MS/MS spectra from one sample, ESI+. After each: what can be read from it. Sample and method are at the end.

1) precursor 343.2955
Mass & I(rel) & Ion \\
240.2323 & 100 & C15H30NO+ \\
The ion is C19H39N2O3+. Likely class: Carboxylic acids and derivatives. (p = 1.00). Retention time: 58 s.

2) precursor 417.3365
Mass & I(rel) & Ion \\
81.0705 & 10 & C6H9+ \\
95.0861 & 10 & C7H11+ \\
107.0861 & 14 & C8H11+ \\
109.1016 & 15 & C8H13+ \\
133.1015 & 9 & C10H13+ \\
135.1171 & 9 & C10H15+ \\
145.1014 & 21 & C11H13+ \\
147.1173 & 12 & C11H15+ \\
159.1171 & 20 & C12H15+ \\
161.1328 & 9 & C12H17+ \\
199.1491 & 12 & C15H19+ \\
213.1642 & 14 & C16H21+ \\
227.1795 & 10 & C17H23+ \\
253.1938 & 11 &  \\
255.2121 & 9 & C19H27+ \\
305.2478 & 17 & C20H33O2+ \\
399.3264 & 100 & C27H43O2+ (H2O lost) \\
417.3374 & 40 & C27H45O3+ (precursor) \\
The ion is C27H45O3+. May be an in-source fragment. (p = 1.00). Retention time: 79 s.

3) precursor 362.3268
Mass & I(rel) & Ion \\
57.0706 & 1 & C4H9+ \\
71.0862 & 1 & C5H11+ \\
75.0448 & 2 & C3H7O2+ \\
85.1020 & 1 & C6H13+ \\
88.0764 & 2 & C4H10NO+ \\
102.0919 & 3 & C5H12NO+ \\
120.1023 & 12 & C5H14NO2+ \\
132.1023 & 1 & C6H14NO2+ \\
318.3007 & 2 & C18H40NO3+ (C2H4O lost) \\
362.3268 & 100 & C20H44NO4+ (precursor) \\
The ion is C20H44NO4+. (p = 1.00). Retention time: 15 s.

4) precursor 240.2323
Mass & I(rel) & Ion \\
57.0706 & 1 & C4H9+ \\
58.0660 & 1 & C3H8N+ \\
71.0862 & 1 & C5H11+ \\
83.0862 & 1 & C6H11+ \\
85.1017 & 1 & C6H13+ \\
95.0861 & 1 & C7H11+ \\
109.1015 & 1 & C8H13+ \\
183.1748 & 3 & C12H23O+ (C3H7N lost) \\
216.9286 & 1 &  \\
240.2324 & 100 & C15H30NO+ (precursor) \\
The ion is C15H30NO+. (p = 1.00). Retention time: 39 s.

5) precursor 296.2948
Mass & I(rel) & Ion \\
57.0705 & 1 & C4H9+ \\
58.0657 & 1 & C3H8N+ \\
70.0656 & 1 & C4H8N+ \\
71.0860 & 1 & C5H11+ \\
81.0706 & 1 & C6H9+ \\
83.0862 & 1 & C6H11+ \\
85.1018 & 1 & C6H13+ \\
90.9770 & 1 &  \\
95.0858 & 1 & C7H11+ \\
109.1010 & 1 & C8H13+ \\
154.0058 & 1 &  \\
223.0922 & 1 &  \\
296.2950 & 100 & C19H38NO+ (precursor) \\
The ion is C19H38NO+. (p = 0.95). Retention time: 59 s.

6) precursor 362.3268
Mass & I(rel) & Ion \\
57.0707 & 1 & C4H9+ \\
58.0660 & 1 & C3H8N+ \\
71.0861 & 1 & C5H11+ \\
75.0448 & 2 & C3H7O2+ \\
85.1018 & 1 & C6H13+ \\
88.0763 & 1 & C4H10NO+ \\
102.0920 & 3 & C5H12NO+ \\
120.1024 & 12 & C5H14NO2+ \\
132.1021 & 1 & C6H14NO2+ \\
318.2993 & 2 &  \\
362.3270 & 100 & C20H44NO4+ (precursor) \\
The ion is C20H44NO4+. (p = 1.00). Retention time: 26 s.

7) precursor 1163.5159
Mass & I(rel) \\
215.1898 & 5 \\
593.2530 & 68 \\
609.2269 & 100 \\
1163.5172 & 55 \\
Unknown. Retention time: 71 s.

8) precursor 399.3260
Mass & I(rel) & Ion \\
81.0706 & 6 & C6H9+ \\
95.0860 & 5 & C7H11+ \\
107.0859 & 4 & C8H11+ \\
109.1017 & 8 & C8H13+ \\
135.1171 & 5 & C10H15+ \\
145.1014 & 11 & C11H13+ \\
147.1172 & 4 & C11H15+ \\
159.1171 & 13 & C12H15+ \\
161.1327 & 5 & C12H17+ \\
173.1328 & 6 & C13H17+ \\
185.1330 & 4 & C14H17+ \\
199.1486 & 6 & C15H19+ \\
213.1642 & 10 & C16H21+ \\
227.1799 & 7 & C17H23+ \\
241.1949 & 4 &  \\
253.1953 & 8 & C19H25+ \\
255.2107 & 5 &  \\
399.3262 & 100 & C27H43O2+ (precursor) \\
The ion is C27H43O2+. May be an in-source fragment. (p = 1.00). Retention time: 79 s.

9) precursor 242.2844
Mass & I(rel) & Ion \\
86.0970 & 1 & C5H12N+ \\
142.1594 & 3 & C9H20N+ \\
184.2067 & 1 & C12H26N+ (C4H10 lost) \\
186.2221 & 2 & C12H28N+ (C4H8 lost) \\
216.9223 & 1 &  \\
242.2846 & 100 & C16H36N+ (precursor) \\
The ion is C16H36N+. (p = 1.00). Retention time: 16 s.

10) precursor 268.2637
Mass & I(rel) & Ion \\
57.0706 & 1 & C4H9+ \\
58.0659 & 1 & C3H8N+ \\
71.0862 & 1 & C5H11+ \\
81.0705 & 1 & C6H9+ \\
85.1017 & 1 & C6H13+ \\
95.0861 & 1 & C7H11+ \\
109.1017 & 1 & C8H13+ \\
111.1175 & 1 & C8H15+ \\
136.0624 & 2 &  \\
211.2059 & 2 & C14H27O+ (C3H7N lost) \\
215.7682 & 1 &  \\
215.7941 & 2 &  \\
268.2638 & 100 & C17H34NO+ (precursor) \\
The ion is C17H34NO+. (p = 1.00). Retention time: 56 s.

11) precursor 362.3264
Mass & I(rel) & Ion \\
57.0707 & 2 & C4H9+ \\
58.0659 & 1 & C3H8N+ \\
70.0657 & 1 & C4H8N+ \\
71.0862 & 1 & C5H11+ \\
75.0447 & 2 & C3H7O2+ \\
88.0762 & 1 & C4H10NO+ \\
102.0919 & 3 & C5H12NO+ \\
120.1023 & 12 & C5H14NO2+ \\
132.1022 & 1 & C6H14NO2+ \\
318.3014 & 2 & C18H40NO3+ (C2H4O lost) \\
343.1352 & 1 &  \\
362.3268 & 100 & C20H44NO4+ (precursor) \\
The ion is C20H44NO4+. Likely class: Organonitrogen compounds. (p = 1.00). Retention time: 85 s.

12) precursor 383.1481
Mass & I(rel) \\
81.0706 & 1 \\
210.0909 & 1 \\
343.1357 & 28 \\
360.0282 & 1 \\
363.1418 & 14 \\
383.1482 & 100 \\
Unassigned. Retention time: 63 s.

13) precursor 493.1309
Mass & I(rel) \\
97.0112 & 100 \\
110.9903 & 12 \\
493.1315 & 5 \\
Unknown. Retention time: 28 s.

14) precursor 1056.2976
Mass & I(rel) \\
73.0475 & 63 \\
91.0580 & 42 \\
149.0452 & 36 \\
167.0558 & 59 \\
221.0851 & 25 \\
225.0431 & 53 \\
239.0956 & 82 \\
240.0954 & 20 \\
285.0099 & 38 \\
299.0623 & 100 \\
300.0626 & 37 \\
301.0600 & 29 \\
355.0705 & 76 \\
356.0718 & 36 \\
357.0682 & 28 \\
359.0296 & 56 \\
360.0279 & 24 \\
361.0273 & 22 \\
Not annotated. Retention time: 38 s.

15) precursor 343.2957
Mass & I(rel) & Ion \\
240.2325 & 100 & C15H30NO+ \\
The ion is C19H39N2O3+. (p = 1.00). Retention time: 46 s.

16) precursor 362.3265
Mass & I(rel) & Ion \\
57.0706 & 1 & C4H9+ \\
58.0658 & 1 & C3H8N+ \\
71.0863 & 1 & C5H11+ \\
75.0447 & 2 & C3H7O2+ \\
88.0762 & 1 & C4H10NO+ \\
102.0918 & 3 & C5H12NO+ \\
120.1022 & 13 & C5H14NO2+ \\
132.1022 & 1 & C6H14NO2+ \\
318.3001 & 2 &  \\
343.1357 & 1 &  \\
362.3266 & 100 & C20H44NO4+ (precursor) \\
The ion is C20H44NO4+. Likely class: Organonitrogen compounds. (p = 1.00). Retention time: 60 s.

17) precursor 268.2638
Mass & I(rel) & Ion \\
57.0707 & 1 & C4H9+ \\
58.0658 & 1 & C3H8N+ \\
71.0863 & 1 & C5H11+ \\
81.0706 & 1 & C6H9+ \\
85.1017 & 1 & C6H13+ \\
95.0860 & 1 & C7H11+ \\
109.1019 & 1 & C8H13+ \\
123.1175 & 1 & C9H15+ \\
136.0620 & 2 &  \\
211.2061 & 2 & C14H27O+ (C3H7N lost) \\
217.9053 & 1 &  \\
268.2639 & 100 & C17H34NO+ (precursor) \\
The ion is C17H34NO+. (p = 1.00). Retention time: 20 s.

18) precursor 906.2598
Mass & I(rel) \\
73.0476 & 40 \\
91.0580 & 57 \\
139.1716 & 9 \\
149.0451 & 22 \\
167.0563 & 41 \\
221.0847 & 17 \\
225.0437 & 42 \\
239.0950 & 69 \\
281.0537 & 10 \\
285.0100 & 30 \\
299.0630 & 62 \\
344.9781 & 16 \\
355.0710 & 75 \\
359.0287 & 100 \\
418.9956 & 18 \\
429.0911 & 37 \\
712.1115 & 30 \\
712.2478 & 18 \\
Unassigned. Retention time: 24 s.

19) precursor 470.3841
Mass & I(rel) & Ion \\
84.9119 & 24 &  \\
95.0862 & 5 & C7H11+ \\
109.1017 & 5 & C8H13+ \\
133.1015 & 4 &  \\
145.1012 & 9 & C11H13+ \\
147.1171 & 5 & C11H15+ \\
159.1169 & 10 & C12H15+ \\
161.1337 & 3 &  \\
213.1640 & 5 & C16H21+ \\
225.0523 & 4 &  \\
227.1798 & 5 & C17H23+ \\
231.1747 & 4 &  \\
253.1931 & 8 &  \\
291.2326 & 4 &  \\
305.2474 & 5 &  \\
381.3161 & 6 & C27H41O+ (H11NO4 lost) \\
399.3263 & 85 & C27H43O2+ (H9NO3 lost) \\
417.3368 & 100 & C27H45O3+ (2 H2O + NH3 lost) \\
Latimerol, CC(CCCC(CO)CO)C1CCC2C3C(O)CC4CC(O)CCC4(C)C3CC(O)C12C or a close isomer (C27H48O5, [M+NH4]+). (p = 0.91). Retention time: 81 s.
Chance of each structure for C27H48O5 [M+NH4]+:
Latimerol, CC(CCCC(CO)CO)C1CCC2C3C(O)CC4CC(O)CCC4(C)C3CC(O)C12C (0.14)
none of these (0.86)

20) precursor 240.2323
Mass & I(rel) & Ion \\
57.0706 & 1 & C4H9+ \\
58.0659 & 1 & C3H8N+ \\
71.0862 & 1 & C5H11+ \\
83.0862 & 1 & C6H11+ \\
85.1018 & 1 & C6H13+ \\
95.0860 & 1 & C7H11+ \\
109.1017 & 1 & C8H13+ \\
183.1747 & 3 & C12H23O+ (C3H7N lost) \\
240.2325 & 100 & C15H30NO+ (precursor) \\
The ion is C15H30NO+. (p = 1.00). Retention time: 52 s.

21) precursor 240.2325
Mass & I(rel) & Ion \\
57.0707 & 1 & C4H9+ \\
58.0659 & 1 & C3H8N+ \\
71.0862 & 1 & C5H11+ \\
81.0704 & 1 & C6H9+ \\
83.0864 & 1 & C6H11+ \\
85.1019 & 1 & C6H13+ \\
95.0862 & 1 & C7H11+ \\
109.1016 & 1 & C8H13+ \\
183.1748 & 3 & C12H23O+ (C3H7N lost) \\
216.9350 & 1 &  \\
240.2326 & 100 & C15H30NO+ (precursor) \\
The ion is C15H30NO+. (p = 1.00). Retention time: 4 s.

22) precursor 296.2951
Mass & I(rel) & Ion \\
57.0706 & 1 & C4H9+ \\
58.0659 & 1 & C3H8N+ \\
70.0658 & 1 & C4H8N+ \\
71.0863 & 1 & C5H11+ \\
83.0861 & 1 & C6H11+ \\
85.1018 & 1 & C6H13+ \\
95.0861 & 1 & C7H11+ \\
97.1015 & 1 & C7H13+ \\
109.1020 & 1 & C8H13+ \\
121.0842 & 1 &  \\
223.0930 & 1 &  \\
239.2360 & 1 &  \\
296.2952 & 100 & C19H38NO+ (precursor) \\
The ion is C19H38NO+. (p = 0.95). Retention time: 10 s.

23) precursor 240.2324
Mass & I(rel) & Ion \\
57.0707 & 1 & C4H9+ \\
58.0659 & 1 & C3H8N+ \\
71.0863 & 1 & C5H11+ \\
81.0705 & 1 & C6H9+ \\
83.0862 & 1 & C6H11+ \\
85.1019 & 1 & C6H13+ \\
95.0861 & 1 & C7H11+ \\
109.1017 & 1 & C8H13+ \\
183.1748 & 3 & C12H23O+ (C3H7N lost) \\
240.2325 & 100 & C15H30NO+ (precursor) \\
The ion is C15H30NO+. (p = 1.00). Retention time: 16 s.

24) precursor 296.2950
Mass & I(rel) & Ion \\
57.0707 & 1 & C4H9+ \\
58.0660 & 1 & C3H8N+ \\
70.0658 & 1 & C4H8N+ \\
71.0863 & 1 & C5H11+ \\
83.0862 & 1 & C6H11+ \\
85.1021 & 1 & C6H13+ \\
90.9772 & 1 &  \\
95.0861 & 1 & C7H11+ \\
107.0684 & 1 &  \\
109.1018 & 1 & C8H13+ \\
154.0062 & 1 &  \\
223.0928 & 1 &  \\
239.2360 & 1 &  \\
296.2951 & 100 & C19H38NO+ (precursor) \\
The ion is C19H38NO+. (p = 0.95). Retention time: 35 s.

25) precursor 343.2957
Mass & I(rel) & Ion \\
240.2326 & 100 & C15H30NO+ \\
The ion is C19H39N2O3+. (p = 1.00). Retention time: 10 s.

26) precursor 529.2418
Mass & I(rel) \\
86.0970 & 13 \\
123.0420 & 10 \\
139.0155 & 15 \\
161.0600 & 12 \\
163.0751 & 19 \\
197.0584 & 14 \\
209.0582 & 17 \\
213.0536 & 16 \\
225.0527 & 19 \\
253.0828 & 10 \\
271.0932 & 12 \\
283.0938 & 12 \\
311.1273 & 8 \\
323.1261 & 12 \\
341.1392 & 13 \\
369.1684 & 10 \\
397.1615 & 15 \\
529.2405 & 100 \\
No annotation. Retention time: 82 s.

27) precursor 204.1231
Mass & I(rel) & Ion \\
57.0454 & 3 &  \\
60.0815 & 21 & C3H10N+ \\
71.0498 & 4 &  \\
71.0611 & 3 &  \\
85.0290 & 100 & C4H5O2+ \\
134.0814 & 11 & C5H12NO3+ (C4H6O lost) \\
144.1021 & 5 & C7H14NO2+ (C2H4O2 lost) \\
145.0497 & 26 & C6H9O4+ (C3H9N lost) \\
158.1290 & 18 &  \\
204.1234 & 42 & C9H18NO4+ (precursor) \\
The ion is C9H18NO4+. (p = 1.00). Retention time: 83 s.

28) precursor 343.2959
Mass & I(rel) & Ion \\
240.2326 & 100 & C15H30NO+ \\
The ion is C19H39N2O3+. (p = 1.00). Retention time: 22 s.

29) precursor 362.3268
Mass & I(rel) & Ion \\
57.0706 & 2 & C4H9+ \\
58.0658 & 1 & C3H8N+ \\
60.9161 & 1 &  \\
71.0863 & 1 & C5H11+ \\
75.0447 & 2 & C3H7O2+ \\
85.1017 & 1 & C6H13+ \\
88.0762 & 2 & C4H10NO+ \\
102.0920 & 3 & C5H12NO+ \\
120.1023 & 12 & C5H14NO2+ \\
132.1022 & 1 & C6H14NO2+ \\
318.3008 & 2 & C18H40NO3+ (C2H4O lost) \\
362.3268 & 100 & C20H44NO4+ (precursor) \\
The ion is C20H44NO4+. Likely class: Organonitrogen compounds. (p = 1.00). Retention time: 38 s.

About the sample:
Species: Danio rerio
MS platform: Thermo Q Exactive HF-X Orbitrap
Run details: material: muscle; time: 4 weeks; method: reversed phase C18, positive/negative switching, lipidomics; genotype: wild type; chromatography: Reversed phase; ACQUITY UPLC BEH C18 (100 x 2.1mm,1.7um)
Dataset: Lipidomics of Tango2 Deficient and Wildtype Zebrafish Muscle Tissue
